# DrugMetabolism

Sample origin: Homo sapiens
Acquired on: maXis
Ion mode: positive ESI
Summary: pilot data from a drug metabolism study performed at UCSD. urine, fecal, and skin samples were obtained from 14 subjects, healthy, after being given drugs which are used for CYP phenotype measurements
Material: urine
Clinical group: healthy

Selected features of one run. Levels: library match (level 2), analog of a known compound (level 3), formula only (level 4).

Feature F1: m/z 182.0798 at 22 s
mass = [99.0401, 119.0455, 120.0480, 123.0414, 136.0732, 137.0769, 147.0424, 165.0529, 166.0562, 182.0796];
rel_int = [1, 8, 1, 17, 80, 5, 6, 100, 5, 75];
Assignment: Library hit: Tyrosine; C9H11NO3; [M+H]+; NC(Cc1ccc(O)cc1)C(=O)O. Belongs to Carboxylic acids and derivatives.
Peak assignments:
m/z 147.0424 C9H7O2+ loss of H2O + NH3
m/z 165.0529 C9H9O3+ loss of NH3
m/z 182.0796 C9H12NO3+ precursor

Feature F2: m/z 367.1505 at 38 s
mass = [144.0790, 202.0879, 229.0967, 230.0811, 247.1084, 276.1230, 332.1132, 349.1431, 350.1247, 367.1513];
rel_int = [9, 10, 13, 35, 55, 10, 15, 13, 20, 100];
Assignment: C17H22N2O7, [M+H]+: Tryptophan 2-C-mannoside or an isomer (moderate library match). NC(Cc1c(C2OC(CO)C(O)C(O)C2O)[nH]c2ccccc12)C(=O)O. Belongs to Indoles and derivatives.
Peak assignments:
m/z 144.0790 C10H10N+
m/z 229.0967 C13H13N2O2+ loss of C4H10O5
m/z 230.0811 C13H12NO3+ loss of C4H11NO4
m/z 247.1084 C13H15N2O3+ loss of C4H8O4
m/z 332.1132 C17H18NO6+ loss of H2O + NH3
m/z 350.1247 C17H20NO7+ loss of NH3
m/z 367.1513 C17H23N2O7+ precursor

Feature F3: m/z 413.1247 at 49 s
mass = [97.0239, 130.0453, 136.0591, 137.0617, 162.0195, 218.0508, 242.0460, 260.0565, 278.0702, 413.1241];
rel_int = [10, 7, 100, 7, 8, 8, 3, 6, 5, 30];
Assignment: C15H21N6O6S+; most likely C15H20N6O6S as [M+H]+. No structure assigned. Class: 5'-deoxyribonucleosides. Estimated probability 0.95.
Peak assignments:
m/z 136.0591 C4H10NO4+
m/z 218.0508 C5H8N5O5+ loss of C10H13NOS
m/z 413.1241 C15H21N6O6S+ precursor
Possible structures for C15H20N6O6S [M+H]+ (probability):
CC(=O)NC(CSCC1OC(n2cnc3c(N)ncnc32)C(O)C1O)C(=O)O (in silico) 22%
not listed 78%

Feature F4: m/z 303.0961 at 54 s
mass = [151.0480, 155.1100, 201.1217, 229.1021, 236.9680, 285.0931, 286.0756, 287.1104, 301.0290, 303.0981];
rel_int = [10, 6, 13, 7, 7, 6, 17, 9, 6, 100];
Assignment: Unassigned.

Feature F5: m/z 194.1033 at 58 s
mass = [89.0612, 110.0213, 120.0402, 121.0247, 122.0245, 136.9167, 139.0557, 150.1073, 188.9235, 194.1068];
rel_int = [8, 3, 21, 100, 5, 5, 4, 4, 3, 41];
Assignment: Unassigned.

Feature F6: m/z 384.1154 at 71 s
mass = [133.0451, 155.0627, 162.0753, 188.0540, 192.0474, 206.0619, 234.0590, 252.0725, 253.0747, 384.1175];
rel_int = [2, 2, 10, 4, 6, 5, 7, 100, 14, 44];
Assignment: Tentative: S-N6-succinyladenosine (C14H17N5O8, [M+H]+), O=C(O)CC(Nc1ncnc2c1ncn2C1OC(CO)C(O)C1O)C(=O)O, or a close isomer. (Purine nucleosides).
Peak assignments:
m/z 188.0540 C7H10NO5+ loss of C7H8N4O3
m/z 234.0590 C8H12NO7+ loss of C6H6N4O
m/z 252.0725 C9H10N5O4+ loss of C5H8O4
m/z 384.1175 C14H18N5O8+ precursor

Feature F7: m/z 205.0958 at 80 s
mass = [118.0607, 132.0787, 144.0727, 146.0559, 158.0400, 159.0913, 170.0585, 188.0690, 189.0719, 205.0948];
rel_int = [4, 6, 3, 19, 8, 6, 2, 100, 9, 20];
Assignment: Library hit: Tryptophan; C11H12N2O2; [M+H]+; c1ccc2[nH]cc(CC(N)C(=O)O)c2c1. Alternative with the same formula: O=C(O)CNCc1c[nH]c2ccccc12. Class: Indoles and derivatives.
Peak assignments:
m/z 159.0913 C10H11N2+ loss of CH2O2
m/z 170.0585 C11H8NO+ loss of H2O + NH3
m/z 188.0690 C11H10NO2+ loss of NH3
m/z 205.0948 C11H13N2O2+ precursor

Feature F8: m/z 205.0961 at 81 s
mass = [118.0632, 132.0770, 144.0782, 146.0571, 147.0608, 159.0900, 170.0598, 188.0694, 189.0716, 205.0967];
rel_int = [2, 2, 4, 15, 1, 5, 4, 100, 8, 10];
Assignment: Putatively Tryptophan (C11H12N2O2, [M+H]+): NC(Cc1c[nH]c2ccccc12)C(=O)O The isomer O=C(O)CNCc1c[nH]c2ccccc12 fits about as well. (Organoheterocyclic compounds / Indoles and derivatives).
Peak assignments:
m/z 118.0632 C8H8N+ loss of C3H5NO2
m/z 159.0900 C10H11N2+ loss of CH2O2
m/z 170.0598 C11H8NO+ loss of H2O + NH3
m/z 188.0694 C11H10NO2+ loss of NH3
m/z 205.0967 C11H13N2O2+ precursor

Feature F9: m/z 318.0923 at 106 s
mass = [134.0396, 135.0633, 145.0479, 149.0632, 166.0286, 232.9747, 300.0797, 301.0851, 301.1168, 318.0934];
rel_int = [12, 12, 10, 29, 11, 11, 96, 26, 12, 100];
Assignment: Not annotated.

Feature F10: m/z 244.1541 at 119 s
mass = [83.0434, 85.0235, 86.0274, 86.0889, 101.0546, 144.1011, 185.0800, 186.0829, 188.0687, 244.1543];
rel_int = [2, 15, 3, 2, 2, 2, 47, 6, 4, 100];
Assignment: Ion formula C12H22NO4+; adduct and structure open. Class: Fatty Acyls. Estimated probability 1.00.
Peak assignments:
m/z 144.1011 C7H14NO2+ loss of C5H8O2
m/z 185.0800 C9H13O4+ loss of C3H9N
m/z 244.1543 C12H22NO4+ precursor

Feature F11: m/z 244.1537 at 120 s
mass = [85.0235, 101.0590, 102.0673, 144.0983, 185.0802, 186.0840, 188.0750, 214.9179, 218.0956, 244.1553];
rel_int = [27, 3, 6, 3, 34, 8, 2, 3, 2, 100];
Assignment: Ion formula C12H22NO4+; adduct and structure open. Class: Fatty Acyls. Estimated probability 1.00.
Peak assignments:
m/z 101.0590 C5H9O2+ loss of C7H13NO2
m/z 185.0802 C9H13O4+ loss of C3H9N
m/z 244.1553 C12H22NO4+ precursor

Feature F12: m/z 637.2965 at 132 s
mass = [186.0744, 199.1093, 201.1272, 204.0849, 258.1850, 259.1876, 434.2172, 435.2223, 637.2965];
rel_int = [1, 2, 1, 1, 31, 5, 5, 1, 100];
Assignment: C31H45N2O12+; most likely C31H44N2O12 as [M+H]+. No structure assigned. Class: Morphinans. Estimated probability 0.99.
Peak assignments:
m/z 199.1093 C14H15O+
m/z 201.1272 C14H17O+
m/z 258.1850 C17H24NO+
m/z 434.2172 C23H32NO7+
m/z 637.2965 C31H45N2O12+ precursor

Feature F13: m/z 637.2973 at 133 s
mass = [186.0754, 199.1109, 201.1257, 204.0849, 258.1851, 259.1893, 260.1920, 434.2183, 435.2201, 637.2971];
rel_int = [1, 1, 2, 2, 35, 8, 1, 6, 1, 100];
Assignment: C31H45N2O12+; most likely C31H44N2O12 as [M+H]+. No structure assigned. Class: Morphinans. Estimated probability 0.99.
Peak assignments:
m/z 199.1109 C14H15O+
m/z 201.1257 C14H17O+
m/z 204.0849 C8H14NO5+
m/z 258.1851 C17H24NO+
m/z 434.2183 C23H32NO7+
m/z 637.2971 C31H45N2O12+ precursor

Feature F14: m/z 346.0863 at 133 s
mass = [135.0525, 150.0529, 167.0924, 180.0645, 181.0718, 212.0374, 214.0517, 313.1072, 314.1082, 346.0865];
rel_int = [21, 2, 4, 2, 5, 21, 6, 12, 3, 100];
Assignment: C16H16N3O4S+; most likely C16H15N3O4S as [M+H]+. No structure assigned. Class: Benzimidazoles. Estimated probability 0.96.
Peak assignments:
m/z 150.0529 C8H8NO2+ loss of C8H8N2O2S
m/z 180.0645 C9H10NO3+ loss of C7H6N2OS
m/z 212.0374 C9H10NO3S+ loss of C7H6N2O
m/z 214.0517 C9H12NO3S+ loss of C7H4N2O
m/z 346.0865 C16H16N3O4S+ precursor
Possible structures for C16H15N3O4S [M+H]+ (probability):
COc1c(C(=O)O)cnc(CSc2nc3ccc(O)cc3[nH]2)c1C (in silico) 19%
not listed 81%

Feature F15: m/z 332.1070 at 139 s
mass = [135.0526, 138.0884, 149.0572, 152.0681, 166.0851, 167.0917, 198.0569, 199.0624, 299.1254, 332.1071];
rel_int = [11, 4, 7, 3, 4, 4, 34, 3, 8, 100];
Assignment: C16H18N3O3S+; most likely C16H17N3O3S as [M+H]+. No structure assigned. Class: Benzimidazoles. Estimated probability 0.98.
Peak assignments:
m/z 166.0851 C9H12NO2+ loss of C7H6N2OS
m/z 198.0569 C9H12NO2S+ loss of C7H6N2O
m/z 332.1071 C16H18N3O3S+ precursor
Possible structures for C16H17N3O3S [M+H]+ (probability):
COc1c(CO)cnc(CSc2nc3ccc(O)cc3[nH]2)c1C (in silico) 15%
COc1c(C)cnc(CSc2nc3ccc(O)cc3[nH]2)c1OC 8%
not listed 77%

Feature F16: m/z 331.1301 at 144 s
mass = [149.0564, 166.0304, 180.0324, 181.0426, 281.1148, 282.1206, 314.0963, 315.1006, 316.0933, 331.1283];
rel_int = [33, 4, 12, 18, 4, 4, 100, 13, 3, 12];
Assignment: No annotation.

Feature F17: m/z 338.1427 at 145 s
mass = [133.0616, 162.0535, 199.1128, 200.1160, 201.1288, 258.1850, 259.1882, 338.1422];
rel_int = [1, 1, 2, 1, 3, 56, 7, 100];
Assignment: C17H24NO4S+; most likely C17H23NO4S as [M+H]+. No structure assigned. Class: Morphinans. Estimated probability 0.98.
Peak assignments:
m/z 201.1288 C11H21OS+ loss of C6H3NO3
m/z 258.1850 C17H24NO+ loss of SO3
m/z 338.1422 C17H24NO4S+ precursor
Possible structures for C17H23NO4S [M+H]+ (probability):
CN1CCC23CCCCC2C1Cc1ccc(OS(=O)(=O)O)cc13 (in silico) 15%
not listed 85%

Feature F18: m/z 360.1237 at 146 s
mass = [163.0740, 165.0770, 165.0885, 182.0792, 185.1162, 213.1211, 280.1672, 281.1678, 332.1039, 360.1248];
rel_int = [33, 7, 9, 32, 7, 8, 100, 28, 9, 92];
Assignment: C17H23NNaO4S+; most likely C17H23NO4S as [M+Na]+. No structure assigned. Class: Morphinans. This ion alone may not settle the call. Estimated probability 0.91.
Peak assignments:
m/z 163.0740 C10H11O2+ loss of C7H12NNaO2S
m/z 165.0885 C8H14NaO2+ loss of C9H9NO2S
m/z 185.1162 C10H17O3+ loss of C7H6NNaOS
m/z 280.1672 C17H23NNaO+ loss of SO3
m/z 360.1248 C17H23NNaO4S+ precursor

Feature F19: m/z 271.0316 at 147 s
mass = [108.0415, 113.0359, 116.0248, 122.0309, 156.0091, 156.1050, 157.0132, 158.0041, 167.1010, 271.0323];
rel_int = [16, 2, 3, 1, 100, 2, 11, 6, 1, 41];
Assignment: sulfamethizole, C9H10N4O2S2, [M+H]+, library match (level 2). SMILES Cc1nnc(NS(=O)(=O)c2ccc(N)cc2)s1. Compound class: Benzene and substituted derivatives.

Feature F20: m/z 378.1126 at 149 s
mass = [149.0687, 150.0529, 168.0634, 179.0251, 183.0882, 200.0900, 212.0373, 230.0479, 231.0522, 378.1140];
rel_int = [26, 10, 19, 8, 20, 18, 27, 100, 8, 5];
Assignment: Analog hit: 5-hydroxyomeprazole | COc1ccc2[nH]c(S(=O)Cc3ncc(CO)c(OC)c3C)nc2c1 | [M+H]+ | delta +15.9949 | +O. So [M+H]+ of C17H19N3O5S. Probably an extra oxygen (hydroxylated or oxidized form); the site is not known.
Peak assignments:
m/z 150.0529 C8H8NO2+
m/z 168.0634 C8H10NO3+
m/z 179.0251 C8H7N2OS+ loss of C9H13NO4
m/z 200.0900 C9H14NO4+ loss of C8H6N2OS
m/z 212.0373 C9H10NO3S+ loss of C8H10N2O2
m/z 230.0479 C9H12NO4S+ loss of C8H8N2O
m/z 378.1140 C17H20N3O5S+ precursor

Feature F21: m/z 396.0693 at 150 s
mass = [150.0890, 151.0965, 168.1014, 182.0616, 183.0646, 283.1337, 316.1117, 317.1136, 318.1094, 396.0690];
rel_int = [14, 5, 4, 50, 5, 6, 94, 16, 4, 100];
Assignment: C16H18N3O5S2+; most likely C16H17N3O5S2 as [M+H]+. No structure assigned. Estimated probability 0.96.
Peak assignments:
m/z 168.1014 C9H14NO2+
m/z 182.0616 C9H12NOS+
m/z 316.1117 C16H18N3O2S+ loss of SO3
m/z 318.1094 C15H16N3O5+ loss of CH2S2
m/z 396.0690 C16H18N3O5S2+ precursor
Possible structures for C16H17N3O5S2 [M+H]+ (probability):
COc1c(C)cnc(CSc2nc3ccc(OS(=O)(=O)O)cc3[nH]2)c1C (in silico) 22%
not listed 78%

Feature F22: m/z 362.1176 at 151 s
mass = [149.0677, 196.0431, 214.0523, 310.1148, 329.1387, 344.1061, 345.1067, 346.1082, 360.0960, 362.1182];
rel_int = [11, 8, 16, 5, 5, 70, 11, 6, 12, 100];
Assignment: C17H20N3O4S+; most likely C17H19N3O4S as [M+H]+. No structure assigned. Class: Benzimidazoles. Estimated probability 0.92.
Peak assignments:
m/z 196.0431 C9H10NO2S+ loss of C8H10N2O2
m/z 214.0523 C9H12NO3S+ loss of C8H8N2O
m/z 310.1148 C17H16N3O3+ loss of H4OS
m/z 344.1061 C17H18N3O3S+ loss of H2O
m/z 362.1182 C17H20N3O4S+ precursor
Possible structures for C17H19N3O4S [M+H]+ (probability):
5-hydroxyomeprazole, COc1ccc2nc([S+]([O-])Cc3ncc(CO)c(OC)c3C)[nH]c2c1 30%
COc1ccc2nc(SCc3ncc(CO)c(OC)c3CO)[nH]c2c1 (in silico) 7%
not listed 63%

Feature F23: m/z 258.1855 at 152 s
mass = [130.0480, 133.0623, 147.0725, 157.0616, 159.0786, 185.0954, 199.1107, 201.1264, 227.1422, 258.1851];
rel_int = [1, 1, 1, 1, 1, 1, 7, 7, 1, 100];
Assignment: Ion formula C17H24NO+; adduct and structure open. Class: Morphinans. Estimated probability 1.00.
Peak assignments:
m/z 159.0786 C11H11O+ loss of C6H13N
m/z 185.0954 C13H13O+ loss of C4H11N
m/z 199.1107 C14H15O+ loss of C3H9N
m/z 201.1264 C14H17O+ loss of C3H7N
m/z 227.1422 C16H19O+ loss of CH5N
m/z 258.1851 C17H24NO+ precursor

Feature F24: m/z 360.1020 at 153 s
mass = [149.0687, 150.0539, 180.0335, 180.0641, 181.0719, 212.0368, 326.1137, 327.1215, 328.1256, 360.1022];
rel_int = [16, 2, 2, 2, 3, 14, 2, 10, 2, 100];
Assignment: Putatively Omeprazole sulfide 5-carboxylic acid (C17H17N3O4S, [M+H]+): c12cc(OC)ccc1[nH]c(SCc1ncc(C(=O)O)c(OC)c1C)n2.
Peak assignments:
m/z 150.0539 C8H8NO2+
m/z 180.0641 C9H10NO3+ loss of C8H8N2OS
m/z 212.0368 C9H10NO3S+ loss of C8H8N2O
m/z 326.1137 C17H16N3O4+ loss of H2S
m/z 360.1022 C17H18N3O4S+ precursor

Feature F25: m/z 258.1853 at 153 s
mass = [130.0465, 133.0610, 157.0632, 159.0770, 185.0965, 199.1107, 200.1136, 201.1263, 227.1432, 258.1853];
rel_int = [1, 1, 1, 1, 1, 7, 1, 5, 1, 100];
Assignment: Ion formula C17H24NO+; adduct and structure open. Class: Morphinans. Estimated probability 1.00.
Peak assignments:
m/z 157.0632 C11H9O+ loss of C6H15N
m/z 185.0965 C13H13O+ loss of C4H11N
m/z 199.1107 C14H15O+ loss of C3H9N
m/z 201.1263 C14H17O+ loss of C3H7N
m/z 227.1432 C16H19O+ loss of CH5N
m/z 258.1853 C17H24NO+ precursor

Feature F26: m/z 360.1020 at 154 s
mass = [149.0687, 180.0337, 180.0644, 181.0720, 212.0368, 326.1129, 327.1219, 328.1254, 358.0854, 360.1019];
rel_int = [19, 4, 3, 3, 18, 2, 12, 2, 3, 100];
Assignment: C17H17N3O4S, [M+H]+: Omeprazole sulfide 5-carboxylic acid or an isomer (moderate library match). c1(CSc2nc3cc(OC)ccc3[nH]2)ncc(C(=O)O)c(OC)c1C.
Peak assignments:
m/z 180.0644 C9H10NO3+ loss of C8H8N2OS
m/z 212.0368 C9H10NO3S+ loss of C8H8N2O
m/z 326.1129 C17H16N3O4+ loss of H2S
m/z 360.1019 C17H18N3O4S+ precursor

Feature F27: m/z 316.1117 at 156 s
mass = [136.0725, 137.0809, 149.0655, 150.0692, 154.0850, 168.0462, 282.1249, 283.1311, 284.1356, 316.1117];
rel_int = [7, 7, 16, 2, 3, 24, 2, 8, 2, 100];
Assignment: C16H17N3O2S, seen as [M+H]+; assigned to Omeprazole 4-desmethylthioether, COc1ccc2nc(SCc3[nH]cc(C)c(=O)c3C)[nH]c2c1. Class: Benzimidazoles. Estimated probability 0.93.
Peak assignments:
m/z 154.0850 C8H12NO2+ loss of C8H6N2S
m/z 168.0462 C8H10NOS+ loss of C8H8N2O
m/z 282.1249 C16H16N3O2+ loss of H2S
m/z 316.1117 C16H18N3O2S+ precursor
Possible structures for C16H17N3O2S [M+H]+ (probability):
Omeprazole 4-desmethylthioether, COc1ccc2nc(SCc3[nH]cc(C)c(=O)c3C)[nH]c2c1 93%
not listed 7%

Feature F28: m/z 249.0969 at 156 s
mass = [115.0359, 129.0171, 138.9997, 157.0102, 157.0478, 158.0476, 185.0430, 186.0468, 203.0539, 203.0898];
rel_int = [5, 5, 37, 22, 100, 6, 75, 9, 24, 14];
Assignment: C10H17O7+; most likely C10H16O7 as [M+H]+. No structure assigned. Class: Carboxylic acids and derivatives. Estimated probability 0.99.
Peak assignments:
m/z 129.0171 C5H5O4+ loss of C5H12O3
m/z 157.0478 C7H9O4+ loss of C3H8O3
m/z 185.0430 C8H9O5+ loss of C2H8O2
m/z 203.0539 C8H11O6+ loss of C2H6O
m/z 203.0898 C9H15O5+ loss of CH2O2
Possible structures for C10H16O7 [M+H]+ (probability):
CCOC(=O)CC(O)(CC(=O)OCC)C(=O)O 24%
5-ethoxy-3-ethoxycarbonyl-3-hydroxy-5-oxopentanoic acid, CCOC(=O)CC(O)(CC(=O)O)C(=O)OCC 13%
2-ethoxy-2-(2-ethoxy-2-oxoethyl)butanedioic acid, CCOC(=O)CC(CC(=O)O)(OCC)C(=O)O 4%
not listed 59%

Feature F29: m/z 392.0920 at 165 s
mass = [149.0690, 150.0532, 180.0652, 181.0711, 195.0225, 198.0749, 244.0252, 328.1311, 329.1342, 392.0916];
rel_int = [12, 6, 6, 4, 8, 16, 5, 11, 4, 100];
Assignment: C17H18N3O6S+; most likely C17H17N3O6S as [M+H]+. No structure assigned. Class: Benzimidazoles. Estimated probability 0.91.
Peak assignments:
m/z 149.0690 C8H9N2O+
m/z 150.0532 C8H8NO2+
m/z 180.0652 C9H10NO3+
m/z 198.0749 C9H12NO4+ loss of C8H6N2O2S
m/z 244.0252 C9H10NO5S+ loss of C8H8N2O
m/z 392.0916 C17H18N3O6S+ precursor
Possible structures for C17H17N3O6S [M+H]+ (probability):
COc1ccc2nc(S(=O)(=O)Cc3ncc(C(=O)O)c(OC)c3C)[nH]c2c1 (in silico) 17%
not listed 83%

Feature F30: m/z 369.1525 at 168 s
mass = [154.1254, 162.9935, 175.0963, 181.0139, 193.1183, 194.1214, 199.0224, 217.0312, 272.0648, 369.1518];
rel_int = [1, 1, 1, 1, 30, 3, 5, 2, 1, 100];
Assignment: C16H26NaO8+; most likely C16H26O8 as [M+Na]+. No structure assigned. Estimated probability 0.95.
Peak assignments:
m/z 181.0139 C8H5O5+ loss of C8H21NaO3
m/z 193.1183 C10H18NaO2+ loss of C6H8O6
m/z 199.0224 C8H7O6+ loss of C8H19NaO2
m/z 217.0312 C6H10NaO7+ loss of C10H16O
m/z 369.1518 C16H26NaO8+ precursor
